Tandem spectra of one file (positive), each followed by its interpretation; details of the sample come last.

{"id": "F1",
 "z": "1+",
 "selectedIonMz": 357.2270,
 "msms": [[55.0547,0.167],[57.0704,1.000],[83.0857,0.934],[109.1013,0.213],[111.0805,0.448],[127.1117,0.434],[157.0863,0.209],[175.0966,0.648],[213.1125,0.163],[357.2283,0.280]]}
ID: Best ion formula, uncertain: C19H33O6+. (p = 0.69). Elutes at 287 s.
Peaks:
55.0547: C4H7+
57.0704: C4H9+
83.0857: C6H11+
109.1013: C8H13+
111.0805: C7H11O+
127.1117: C8H15O+
157.0863: C8H13O3+
175.0966: C8H15O4+ loss of C11H18O2
213.1125: C11H17O4+ loss of C8H16O2
357.2283: precursor

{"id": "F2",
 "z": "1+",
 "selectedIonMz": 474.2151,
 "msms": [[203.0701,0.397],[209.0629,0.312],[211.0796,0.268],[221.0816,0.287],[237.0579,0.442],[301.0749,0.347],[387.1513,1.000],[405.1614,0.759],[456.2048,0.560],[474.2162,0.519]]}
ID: Precursor ion composition C22H36NO8S+; no structure assigned. Elutes at 307 s.
Peaks:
203.0701: C12H11O3+
209.0629: C11H13O2S+
211.0796: C11H15O2S+
221.0816: C12H13O4+
237.0579: C12H13O3S+
301.0749: C13H17O6S+ loss of C9H19NO2
387.1513: C21H25NO4S+•
405.1614: C21H27NO5S+•
456.2048: C22H34NO7S+ loss of H2O
474.2162: precursor

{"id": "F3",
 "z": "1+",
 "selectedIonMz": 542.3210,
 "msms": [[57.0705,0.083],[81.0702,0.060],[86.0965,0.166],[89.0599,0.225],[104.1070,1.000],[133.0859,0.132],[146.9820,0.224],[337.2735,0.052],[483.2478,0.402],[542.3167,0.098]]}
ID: Likely formula C26H50NO7P ([M+Na]+, ion C26H50NNaO7P+). Class: Glycerophospholipids. (p = 0.96). Elutes at 315 s.
Peaks:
57.0705: C4H9+
81.0702: C6H9+
86.0965: C5H12N+
104.1070: C5H14NO+
146.9820: C2H5NaO4P+
337.2735: C21H37O3+
483.2478: C23H41NaO7P+ loss of C3H9N
542.3167: precursor

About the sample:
Organism: Homo sapiens
Mass spectrometer: Q Exactive
Run details: material: skin swab; method: C18 reverse phase, positive ESI, Q Exactive; extract: ethanol-water (1:1); time: day 12; clinical group: Staphylococcus aureus device infection; treatment: bacteriophage therapy with antibiotics
Study: Bacteriophage
